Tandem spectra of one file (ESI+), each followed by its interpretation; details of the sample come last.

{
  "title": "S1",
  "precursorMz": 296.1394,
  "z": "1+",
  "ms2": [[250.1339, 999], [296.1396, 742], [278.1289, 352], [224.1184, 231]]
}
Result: Likely formula C17H17N3O2 ([M+H]+, ion C17H18N3O2+). Retention 3.2 min.
Annotated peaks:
- 296.1396: C17H18N3O2+ precursor
- 278.1289: C17H16N3O+ loss of H2O
- 250.1339: C16H16N3+ loss of CH2O2
- 224.1184: C14H14N3+ loss of C3H4O2

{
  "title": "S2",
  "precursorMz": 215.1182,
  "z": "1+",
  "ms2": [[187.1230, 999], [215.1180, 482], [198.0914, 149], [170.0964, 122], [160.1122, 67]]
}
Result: The ion is C13H15N2O+. Retention 3.1 min.
Annotated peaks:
- 215.1180: C13H15N2O+ precursor
- 198.0914: C13H12NO+ loss of NH3
- 187.1230: C12H15N2+ loss of CO
- 170.0964: C12H12N+ loss of CH3NO
- 160.1122: C11H14N+ loss of C2HNO

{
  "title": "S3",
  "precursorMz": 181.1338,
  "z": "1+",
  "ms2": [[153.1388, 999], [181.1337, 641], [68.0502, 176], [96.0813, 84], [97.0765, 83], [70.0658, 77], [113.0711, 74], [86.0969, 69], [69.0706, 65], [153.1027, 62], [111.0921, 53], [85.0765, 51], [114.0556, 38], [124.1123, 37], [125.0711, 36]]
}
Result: The ion is C10H17N2O+. Class: Carboxylic acids and derivatives. Retention 3.1 min.
Annotated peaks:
- 181.1337: C10H17N2O+ precursor
- 153.1388: C9H17N2+ loss of CO
- 153.1027: C8H13N2O+ loss of C2H4
- 113.0711: C5H9N2O+ loss of C5H8
- 111.0921: C6H11N2+ loss of C4H6O
- 97.0765: C5H9N2+ loss of C5H8O
- 96.0813: C6H10N+ loss of C4H7NO
- 86.0969: C5H12N+ loss of C5H5NO
- 85.0765: C4H9N2+ loss of C6H8O
- 70.0658: C4H8N+
- 69.0706: C5H9+
- 68.0502: C4H6N+

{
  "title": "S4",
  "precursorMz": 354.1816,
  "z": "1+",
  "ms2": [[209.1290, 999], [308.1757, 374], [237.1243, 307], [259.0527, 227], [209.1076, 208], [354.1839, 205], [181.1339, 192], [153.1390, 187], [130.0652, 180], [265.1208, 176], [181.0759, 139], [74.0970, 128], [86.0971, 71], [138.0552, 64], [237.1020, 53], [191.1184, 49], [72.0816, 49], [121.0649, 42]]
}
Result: Likely formula C20H23N3O3 ([M+H]+, ion C20H24N3O3+). Retention 3.1 min.
Annotated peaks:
- 354.1839: C20H24N3O3+ precursor
- 308.1757: C19H22N3O+ loss of CH2O2
- 265.1208: C16H15N3O+•
- 237.1243: C12H17N2O3+
- 237.1020: C15H13N2O+
- 209.1290: C11H17N2O2+
- 209.1076: C14H13N2+
- 191.1184: C11H15N2O+
- 181.1339: C10H17N2O+
- 181.0759: C12H9N2+
- 153.1390: C9H17N2+
- 138.0552: C7H8NO2+
- 130.0652: C9H8N+
- 121.0649: C8H9O+
- 86.0971: C5H12N+
- 74.0970: C4H12N+
- 72.0816: C4H10N+

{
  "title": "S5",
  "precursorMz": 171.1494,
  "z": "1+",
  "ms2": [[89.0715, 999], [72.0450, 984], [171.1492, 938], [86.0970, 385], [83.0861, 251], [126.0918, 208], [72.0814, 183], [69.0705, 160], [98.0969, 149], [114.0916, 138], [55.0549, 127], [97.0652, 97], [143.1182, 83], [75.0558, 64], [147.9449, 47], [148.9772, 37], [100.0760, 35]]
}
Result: Likely formula C9H18N2O ([M+H]+, ion C9H19N2O+). Retention 3.2 min.
Annotated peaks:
- 171.1492: C9H19N2O+ precursor
- 143.1182: C7H15N2O+ loss of C2H4
- 126.0918: C7H12NO+ loss of C2H7N
- 114.0916: C6H12NO+ loss of C3H7N
- 98.0969: C6H12N+ loss of C3H7NO
- 97.0652: C6H9O+ loss of C3H10N2
- 89.0715: C3H9N2O+ loss of C6H10
- 86.0970: C5H12N+ loss of C4H7NO
- 83.0861: C6H11+ loss of C3H8N2O
- 75.0558: C2H7N2O+ loss of C7H12
- 72.0814: C4H10N+ loss of C5H9NO
- 72.0450: C3H6NO+ loss of C6H13N
- 69.0705: C5H9+
- 55.0549: C4H7+
Structure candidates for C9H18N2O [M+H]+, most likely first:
- 3-Cyclohexyl-1,1-dimethylurea, CN(C)C(=O)NC1CCCCC1 (23%)
- something else (77%)

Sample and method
Organism: Bacillus subtilis
Treatment: untreated control
Dataset: ChemProp2-Xenobiotic Metabolism
